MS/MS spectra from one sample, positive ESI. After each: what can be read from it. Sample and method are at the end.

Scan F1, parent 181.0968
91.0548 (4, C7H7+ (loss of C2H6N2O2)), 93.0449 (3, C5H5N2+ (loss of C4H8O2)), 108.0818 (2), 119.0492 (1), 121.0401 (3, C6H5N2O+ (loss of C3H8O)), 135.0911 (5, C8H11N2+ (loss of CH2O2)), 139.0499 (11, C6H7N2O2+ (loss of C3H6)), 140.0567 (2), 163.0860 (47, C9H11N2O+ (loss of H2O)), 164.0892 (5), 181.0965 (100, C9H13N2O2+ (precursor))
Assignment: Composition C9H13N2O2+; not identified further. Estimated probability 1.00. RT 0.4 min.

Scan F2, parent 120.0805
77.0364 (4), 91.0547 (40, C7H7+ (loss of CH3N)), 92.0551 (5), 93.0684 (4, C7H9+ (loss of HCN)), 102.0471 (17), 103.0545 (100, C8H7+ (loss of NH3)), 104.0569 (6), 118.0643 (9), 120.0803 (18, C8H10N+ (precursor))
Assignment: Composition C8H10N+; not identified further. Estimated probability 1.00. RT 0.4 min.

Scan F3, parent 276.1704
71.9451 (9), 91.0546 (29, C7H7+), 103.0543 (12, C8H7+), 112.0739 (17, C6H10NO+), 113.0317 (23), 120.0794 (81, C8H10N+), 121.0845 (14), 128.0523 (9), 129.1016 (13, C6H13N2O+), 130.0652 (17, C9H8N+), 136.0735 (43), 146.0579 (37), 147.0611 (10), 147.0901 (9, C9H11N2+), 148.0383 (44, C8H6NO2+), 148.1038 (10), 156.0490 (9), 158.0605 (10, C10H8NO+), 158.1072 (9), 163.0839 (19), 173.0694 (17, C10H9N2O+), 175.0573 (10), 175.0857 (75, C10H11N2O+), 176.0864 (11), 181.0967 (56, C9H13N2O2+ (loss of C6H9N)), 182.0761 (10), 186.1289 (43), 187.1301 (20), 204.0857 (10), 213.0817 (10), 214.1211 (29, C14H16NO+ (loss of CH6N2O)), 215.1389 (9), 231.1478 (45, C14H19N2O+ (loss of CH3NO)), 232.1516 (16), 259.1411 (100, C15H19N2O2+ (loss of NH3)), 276.1669 (9, C15H22N3O2+ (precursor))
Assignment: Composition C15H22N3O2+; not identified further. Class: Carboxylic acids and derivatives. Estimated probability 1.00. RT 0.7 min.
Structure candidates for C15H21N3O2 [M+H]+, most likely first: 3-(4-aminobutyl)-6-benzylpiperazine-2,5-dione, NCCCCC1NC(=O)C(Cc2ccccc2)NC1=O (17%) | CC(C)(N)CC1NC(=O)C(Cc2ccccc2)NC1=O (in silico) (3%) | other (80%)

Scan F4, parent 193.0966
80.0592 (4), 91.0519 (6), 93.0709 (3), 95.0698 (4), 103.0541 (64, C8H7+ (loss of C2H6N2O2)), 103.0778 (4), 103.0967 (4), 104.0528 (5), 107.0506 (8), 117.0577 (4), 119.0764 (6), 120.0809 (100, C8H10N+ (loss of C2H3NO2)), 121.0843 (11), 128.0467 (5), 130.0640 (8, C9H8N+ (loss of CH5NO2)), 131.0667 (6), 132.0453 (5), 135.0440 (24, C8H7O2+ (loss of C2H6N2)), 146.0604 (13, C9H8NO+ (loss of CH5NO)), 153.0301 (7), 167.1485 (3), 171.0389 (10), 175.0818 (3), 177.0677 (10), 193.0986 (5)
Assignment: Composition C10H13N2O2+; not identified further. Estimated probability 0.97. RT 0.7 min.

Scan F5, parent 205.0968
91.0573 (9), 107.0503 (4), 115.0544 (28, C9H7+ (loss of C2H6N2O2)), 116.0528 (4), 117.0586 (14), 118.0650 (100, C8H8N+ (loss of C3H5NO2)), 119.0686 (12), 128.0506 (4), 130.0640 (20, C9H8N+ (loss of C2H5NO2)), 132.0793 (25, C9H10N+ (loss of C2H3NO2)), 133.0840 (7), 140.0472 (4), 142.0659 (30), 143.0721 (65), 144.0794 (36, C10H10N+ (loss of CH3NO2)), 146.0589 (55, C9H8NO+ (loss of C2H5NO)), 147.0612 (12), 155.0592 (4, C10H7N2+ (loss of CH6O2)), 159.0906 (11, C10H11N2+ (loss of CH2O2)), 170.0589 (19, C11H8NO+ (loss of H2O + NH3)), 186.0636 (4), 188.0775 (8)
Assignment: Formula C11H12N2O2, ion [M+H]+. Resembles Tryptophan (NC(Cc1c[nH]c2ccccc12)C(=O)O) but not peak for peak; possibly an isomer. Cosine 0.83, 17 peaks. RT 0.8 min.

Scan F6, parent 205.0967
91.0548 (11, C7H7+), 115.0535 (25, C9H7+ (loss of C2H6N2O2)), 116.0554 (7), 117.0576 (16), 118.0646 (100, C8H8N+ (piece *c1c[nH]c2ccccc12)), 119.0674 (8), 130.0652 (19, C9H8N+ indolylmethyl (quinolinium)), 132.0812 (20, C9H10N+ (piece *Cc1c[nH]c2ccccc12)), 133.0844 (4), 142.0645 (18, C10H8N+ (loss of CH5NO2)), 143.0726 (46), 144.0800 (28, C10H10N+ (loss of CH3NO2)), 146.0592 (49, C9H8NO+ (loss of C2H5NO)), 147.0609 (5), 159.0896 (5, C10H11N2+ tryptophan immonium), 160.0783 (5), 170.0591 (20, C11H8NO+ (loss of H2O + NH3)), 188.0698 (12, C11H10NO2+ (loss of NH3))
Assignment: Tryptophan, C11H12N2O2, [M+H]+, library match (level 2). SMILES c1[nH]c2ccccc2c1CC(N)C(=O)O. Compound class: Organoheterocyclic compounds > Indoles and derivatives. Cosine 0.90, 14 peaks. RT 0.8 min.

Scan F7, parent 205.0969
79.0516 (9), 91.0549 (14, C7H7+), 95.0860 (6), 99.0812 (6), 103.0518 (21), 114.0566 (7), 115.0544 (34, C9H7+ (loss of C2H6N2O2)), 116.0558 (8), 117.0585 (21), 117.9571 (5), 118.0648 (100, C8H8N+ (loss of C3H5NO2)), 119.0664 (6), 120.0814 (42), 121.0492 (6), 130.0650 (36, C9H8N+ (loss of C2H5NO2)), 132.0820 (21), 141.0561 (6), 142.0639 (29, C10H8N+ (loss of CH5NO2)), 143.0710 (83), 144.0817 (25), 146.0596 (64, C9H8NO+ (loss of C2H5NO)), 147.0608 (20), 150.9139 (6), 156.0656 (5), 157.0771 (7), 158.0770 (6), 159.0912 (21, C10H11N2+ (loss of CH2O2)), 160.0711 (9), 162.0199 (7), 170.0584 (8, C11H8NO+ (loss of H2O + NH3)), 171.0895 (9), 172.1158 (6), 173.0697 (6), 176.0749 (6), 186.9428 (8), 188.0682 (19, C11H10NO2+ (loss of NH3))
Assignment: [M+H]+ of C11H12N2O2. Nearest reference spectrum Tryptophan, NC(Cc1c[nH]c2ccccc12)C(=O)O; the fit is partial, so an isomer is as likely. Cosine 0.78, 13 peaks. RT 0.9 min.

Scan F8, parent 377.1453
84.0802 (3), 120.0798 (4), 146.0963 (3), 172.0862 (17, C10H10N3+), 189.0878 (3), 198.0648 (11, C11H8N3O+), 200.0823 (6), 201.1033 (4), 216.0773 (11), 219.0779 (5), 227.1135 (3), 231.1118 (3), 243.0875 (100, C12H11N4O2+ (piece *n1c2nc(=O)[nH]c(=O)c-2nc2cc(C)c(C)cc21)), 244.0890 (10), 253.1274 (4), 315.1369 (3), 377.1471 (22, C17H21N4O6+ (precursor))
Assignment: [M+H]+ of C17H20N4O6: Riboflavin, Cc1cc2nc3c(=O)[nH]c(=O)nc-3n(CC(O)C(O)C(O)CO)c2cc1C. Estimated probability 0.90. RT 2.8 min.
Structure candidates for C17H20N4O6 [M+H]+, most likely first: Riboflavin, Cc1cc2nc3c(=O)[nH]c(=O)nc-3n(CC(O)C(O)C(O)CO)c2cc1C (90%) | other (10%)

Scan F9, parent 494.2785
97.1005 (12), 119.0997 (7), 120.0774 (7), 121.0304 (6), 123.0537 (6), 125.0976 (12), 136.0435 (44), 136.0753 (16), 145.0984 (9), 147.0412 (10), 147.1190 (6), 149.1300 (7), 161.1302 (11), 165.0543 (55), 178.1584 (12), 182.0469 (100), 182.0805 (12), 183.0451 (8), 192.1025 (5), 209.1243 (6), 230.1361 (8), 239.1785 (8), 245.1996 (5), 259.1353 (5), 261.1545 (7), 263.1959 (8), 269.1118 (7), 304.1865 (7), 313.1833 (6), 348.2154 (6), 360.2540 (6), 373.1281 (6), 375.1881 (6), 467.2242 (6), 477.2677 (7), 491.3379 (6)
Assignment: Unknown. RT 4.3 min.

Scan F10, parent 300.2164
100.0759 (35, C5H10NO+), 101.0818 (4), 128.0702 (100, C6H10NO2+), 129.0733 (8), 142.0860 (71, C7H12NO2+), 143.0907 (8), 188.0913 (20, C8H14NO4+), 254.2109 (8, C15H28NO2+ (loss of CH2O2))
Assignment: Likely formula C16H29NO4 ([M+H]+, ion C16H30NO4+). Class: Carboxylic acids and derivatives. Estimated probability 0.98. RT 4.5 min.
Structure candidates for C16H29NO4 [M+H]+, most likely first: 4-(2-ethylhexoxy)-4-oxo-2-pyrrolidin-1-ylbutanoic acid, CCCCC(CC)COC(=O)CC(C(=O)O)N1CCCC1 (22%) | CCCCC(CC)COC(=O)CCN1CCCC1C(=O)O (in silico) (8%) | other (70%)

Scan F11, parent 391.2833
105.0695 (24, C8H9+), 107.0845 (14, C8H11+), 109.0987 (9), 119.0855 (14, C9H11+), 127.0740 (9, C7H11O2+), 131.0847 (21, C10H11+), 133.1012 (30, C10H13+), 135.1159 (28, C10H15+), 145.1022 (33), 147.1157 (23, C11H15+), 149.1305 (9, C11H17+), 151.1107 (10, C10H15O+), 157.0976 (22), 159.1155 (74, C12H15+), 160.1230 (10), 161.1304 (18, C12H17+), 173.1342 (13), 175.1150 (9), 175.1507 (10), 177.1278 (17, C12H17O+), 185.1310 (15, C14H17+), 195.1369 (19, C12H19O2+), 199.1469 (39, C15H19+), 201.1618 (10, C15H21+), 211.1475 (17, C16H19+), 213.1613 (19, C16H21+), 215.1786 (15, C16H23+), 227.1792 (10, C17H23+), 241.1907 (8), 319.2426 (13, C24H31+ (loss of H8O4)), 327.2646 (11, C23H35O+ (loss of CH2O2 + H2O)), 337.2503 (17, C24H33O+ (loss of 3 H2O)), 338.2527 (9), 355.2621 (100, C24H35O2+ (loss of 2 H2O)), 356.2660 (22), 373.2752 (19)
Assignment: Likely formula C24H38O4 ([M+H]+, ion C24H39O4+). Class: Steroids and steroid derivatives. Estimated probability 0.79. RT 5.5 min.
Structure candidates, most likely first: CC(CCC(=O)O)C1CCC2C3CC(=O)C4CC(O)CCC4(C)C3CCC12C as [M+H]+ (16%) | 3beta,7beta-Dihydroxychol-5-en-24-oic Acid, CC(CCC(=O)O)C1CCC2C3C(O)C=C4CC(O)CCC4(C)C3CCC12C as [M+H]+ (6%) | Muricholic acid, CC(CCC(=O)O)C1CCC2C3C(O)C(O)C4CC(O)CCC4(C)C3CCC12C as [M+H-H2O]+ (4%) | 12alpha-hydroxy-3-oxo-5beta-cholan-24-oate, CC(CCC(=O)O)C1CCC2C3CCC4CC(=O)CCC4(C)C3CC(O)C12C as [M+H]+ (4%) | other (70%)

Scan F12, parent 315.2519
79.0532 (8, C6H7+), 81.0703 (12, C6H9+), 91.0555 (18), 93.0699 (38, C7H9+), 95.0853 (100, C7H11+), 96.0895 (12), 97.0650 (8, C6H9O+), 105.0688 (22, C8H9+), 107.0848 (57, C8H11+), 109.1010 (86, C8H13+), 110.1048 (9), 117.0698 (11, C9H9+), 119.0845 (35, C9H11+), 121.1007 (43, C9H13+), 123.1161 (20, C9H15+), 131.0851 (19, C10H11+), 133.1003 (33, C10H13+), 135.0777 (6), 135.1161 (45, C10H15+), 136.1176 (6), 137.0932 (8), 137.1322 (10, C10H17+), 139.1086 (6), 145.1005 (24, C11H13+), 147.1158 (25, C11H15+), 149.0952 (8, C10H13O+), 149.1319 (26, C11H17+), 159.1155 (20, C12H15+), 161.1319 (34, C12H17+), 163.1102 (7, C11H15O+), 163.1493 (5), 173.1178 (13, C9H17O3+), 175.1466 (9), 187.1476 (9), 261.2223 (16, C18H29O+ (loss of 3 H2O)), 279.2309 (14, C18H31O2+ (loss of 2 H2O))
Assignment: Likely formula C18H34O4 ([M+H]+, ion C18H35O4+). Estimated probability 0.88. RT 5.6 min.
Structure candidates for C18H34O4 [M+H]+, most likely first: 18-hydroxy-(9,10)-epoxy-octadecanoate, O=C(O)CCCCCCCC1OC1CCCCCCCCO (11%) | other (89%)

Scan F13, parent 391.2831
107.0851 (9, C8H11+), 109.1022 (6), 119.0876 (6), 131.0858 (5, C10H11+), 133.1003 (6, C10H13+), 145.0999 (47, C11H13+), 146.1044 (7), 147.1162 (18, C11H15+), 149.1310 (17, C11H17+), 157.0997 (5, C12H13+), 159.1157 (13, C12H15+), 161.1317 (10, C12H17+), 171.1170 (6, C13H15+), 173.1313 (5, C13H17+), 175.1478 (6, C13H19+), 185.1335 (10), 187.1464 (6, C14H19+), 199.1473 (26, C15H19+), 200.1495 (8), 201.1628 (19, C15H21+), 209.1300 (6, C16H17+), 211.1482 (5), 213.1638 (18, C16H21+), 215.1788 (20, C16H23+), 225.1637 (5), 227.1424 (9), 227.1784 (13, C17H23+), 245.1531 (6, C16H21O2+), 259.1696 (6, C17H23O2+), 309.2568 (100, C23H33+ (loss of CH6O4)), 310.2599 (17), 319.2401 (12, C24H31+ (loss of H8O4)), 337.2507 (20, C24H33O+ (loss of 3 H2O)), 355.2624 (52, C24H35O2+ (loss of 2 H2O)), 356.2641 (9), 373.2732 (7, C24H37O3+ (loss of H2O))
Assignment: Neutral formula C24H38O4 ([M+H]+); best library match 12-Ketolithocholic acid, SMILES CC(CCC(=O)O)C1CCC2C3CCC4CC(O)CCC4(C)C3CC(=O)C12C. (Lipids and lipid-like molecules > Steroids and steroid derivatives). RT 5.6 min.

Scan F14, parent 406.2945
105.0684 (20, C8H9+), 107.0848 (21, C8H11+), 133.1002 (26, C10H13+), 145.1010 (31, C11H13+), 147.1157 (36, C11H15+), 148.1127 (17, C10H14N+), 157.0996 (18, C12H13+), 159.1154 (34, C12H15+), 160.1137 (16), 161.1296 (22), 169.1000 (17, C13H13+), 171.1154 (22, C13H15+), 173.1349 (15), 185.1307 (29, C14H17+), 197.1314 (24, C15H17+), 199.1451 (24), 211.1483 (20, C16H19+), 213.1629 (26, C16H21+), 214.1623 (18), 225.1628 (24), 228.1740 (34, C16H22N+), 242.1908 (16, C17H24N+), 252.1826 (18), 256.2010 (13), 303.2314 (16, C20H31O2+), 324.2665 (25, C23H34N+ (loss of CH6O4)), 325.2479 (32), 331.3076 (16), 334.2523 (51, C24H32N+ (loss of H8O4)), 335.2369 (15, C24H31O+ (loss of H9NO3)), 352.2625 (87, C24H34NO+ (loss of 3 H2O)), 353.2575 (33), 370.2726 (100, C24H36NO2+ (loss of 2 H2O)), 371.2737 (30), 388.2859 (26, C24H38NO3+ (loss of H2O)), 404.3191 (15)
Assignment: Composition C24H40NO4+; not identified further. Class: Steroids and steroid derivatives. Estimated probability 1.00. RT 5.7 min.
Structure candidates for C24H39NO4 [M+H]+, most likely first: CC(CCC(=O)O)C1CCC2C3CCC4CC(O)CCC4(C)C3CC(=O)NC12C (7%) | CC(CCC(=O)O)C1CCC2C3C(=NO)CC4CC(O)CCC4(C)C3CCC12C (6%) | CC(CCC(N)=O)C1CCC2C3C(O)CC4CC(O)CCC4(C)C3CC(=O)C12C (4%) | other (83%)

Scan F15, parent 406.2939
93.0705 (25, C7H9+), 119.0825 (17), 121.1017 (26, C9H13+), 131.0849 (14, C10H11+), 133.1013 (41, C10H13+), 143.0854 (18, C11H11+), 145.0995 (23, C11H13+), 147.1151 (37, C11H15+), 157.1001 (21, C12H13+), 159.1154 (39, C12H15+), 161.1331 (20, C12H17+), 169.0995 (25, C13H13+), 172.1148 (15), 173.1339 (25), 174.1293 (14), 175.1103 (15, C12H15O+), 183.1166 (14, C14H15+), 185.1308 (41, C14H17+), 187.1461 (43, C14H19+), 189.1248 (17, C13H17O+), 199.1499 (26), 201.1622 (15, C15H21+), 211.1461 (14, C16H19+), 213.1632 (15, C16H21+), 227.1784 (25, C17H23+), 237.1613 (20), 263.1996 (14, C17H27O2+), 324.2276 (14), 324.2707 (14), 334.2526 (29, C24H32N+ (loss of H8O4)), 352.2600 (55, C24H34NO+ (loss of 3 H2O)), 353.2527 (23), 355.2598 (29), 370.2709 (100, C24H36NO2+ (loss of 2 H2O)), 371.2728 (22), 388.2826 (18, C24H38NO3+ (loss of H2O))
Assignment: Composition C24H40NO4+; not identified further. Estimated probability 1.00. RT 5.8 min.
Structure candidates for C24H39NO4 [M+H]+, most likely first: CC(CCC(=O)O)C1CCC2C3CCC4CC(O)CCC4(C)C3CC(=O)NC12C (7%) | CC(CCC(=O)O)C1CCC2C3C(=NO)CC4CC(O)CCC4(C)C3CCC12C (6%) | CC(CCC(N)=O)C1CCC2C3C(O)CC4CC(O)CCC4(C)C3CC(=O)C12C (4%) | other (83%)

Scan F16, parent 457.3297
119.0863 (21, C9H11+), 121.1013 (22, C9H13+), 133.1001 (15, C10H13+), 135.1164 (20, C10H15+), 145.1004 (23, C11H13+), 147.1158 (22, C11H15+), 149.0956 (100, C10H13O+), 149.1326 (16, C11H17+), 157.1002 (21, C12H13+), 159.1142 (31), 161.1312 (48, C12H17+), 171.1151 (18, C13H15+), 173.1333 (34), 175.1469 (57, C13H19+), 177.1618 (34, C13H21+), 185.1312 (65, C14H17+), 187.1472 (63, C14H19+), 189.1630 (60, C14H21+), 193.1584 (48, C13H21O+), 199.1475 (34, C15H19+), 201.1612 (31, C15H21+), 203.1775 (20, C15H23+), 207.1742 (17, C14H23O+), 215.1789 (15, C16H23+), 217.1586 (28, C15H21O+), 227.1763 (16, C17H23+), 231.1358 (55, C15H19O2+), 233.1519 (58, C15H21O2+), 245.1534 (22, C16H21O2+), 327.2687 (15, C23H35O+), 393.3124 (27, C28H41O+ (loss of CH2O2 + H2O)), 411.3233 (49, C28H43O2+ (loss of CH2O2)), 412.3281 (16), 421.3067 (32, C29H41O2+ (loss of 2 H2O)), 439.3156 (43, C29H43O3+ (loss of H2O)), 440.3213 (16)
Assignment: Composition C29H45O4+; not identified further. Estimated probability 1.00. RT 6.4 min.

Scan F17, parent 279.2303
79.0557 (8), 89.0020 (6), 91.0544 (24, C7H7+), 93.0710 (34), 95.0857 (100, C7H11+), 96.0883 (22), 101.0610 (6), 105.0697 (26, C8H9+), 106.0411 (7), 106.0621 (6), 107.0856 (27, C8H11+), 108.0968 (11), 109.0982 (16), 111.1170 (8, C8H15+), 117.0686 (20, C9H9+), 119.1117 (8), 121.0603 (7), 121.1025 (18), 123.1290 (8), 124.0529 (6), 124.0712 (8), 131.0883 (14), 133.0993 (6, C10H13+), 135.1073 (6), 136.1211 (12), 145.0996 (24, C11H13+), 149.0174 (9), 149.1315 (20, C11H17+), 159.1138 (14), 173.1282 (9), 174.8678 (9), 179.1804 (7), 180.1098 (6), 241.1127 (7), 261.2134 (6), 262.1735 (10)
Assignment: Composition C18H31O2+; not identified further. Estimated probability 0.94. RT 6.5 min.

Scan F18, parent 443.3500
95.0850 (5, C7H11+), 107.0838 (5, C8H11+), 109.1007 (4, C8H13+), 119.0871 (5), 121.0999 (8, C9H13+), 133.1002 (5, C10H13+), 135.1158 (4, C10H15+), 145.1001 (3, C11H13+), 147.1149 (8, C11H15+), 149.1311 (5, C11H17+), 159.1156 (3, C12H15+), 161.1321 (9, C12H17+), 163.1465 (10, C12H19+), 165.1282 (3), 175.1472 (11, C13H19+), 177.1624 (15, C13H21+), 187.1464 (5, C14H19+), 189.1618 (15, C14H21+), 193.1590 (3, C13H21O+), 201.1630 (3, C15H21+), 203.1415 (4, C14H19O+), 203.1793 (11, C15H23+), 205.1564 (3, C14H21O+), 213.1647 (5), 221.1513 (6, C14H21O2+), 231.1726 (15, C16H23O+), 249.1839 (12, C16H25O2+), 250.1861 (4), 259.2046 (4, C18H27O+), 277.2149 (3), 285.2202 (4, C20H29O+), 303.2299 (12), 407.3305 (7), 425.3395 (17, C29H45O2+ (loss of H2O)), 426.3428 (5), 443.3499 (100, C29H47O3+ (precursor))
Assignment: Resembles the [M+H]+ spectrum of Soyaspongenol C (CC1(C)C=CC2(C)CCC3(C)C(=CCC4C5(C)CCC(O)C(C)(CO)C5CCC43C)C2C1, m/z 441.3727); the precursor differs by +O -CH2. So [M+H]+ of C29H46O3. The formula is firmer than the structure. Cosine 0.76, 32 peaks. RT 6.6 min.

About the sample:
Sample origin: Mus musculus
Instrument: impact
Run details: material: caecum tissue; method: C18 RP-UHPLC, Bruker Maxis Impact, positive ESI; extract: methanol-water (1:1); health: healthy
Data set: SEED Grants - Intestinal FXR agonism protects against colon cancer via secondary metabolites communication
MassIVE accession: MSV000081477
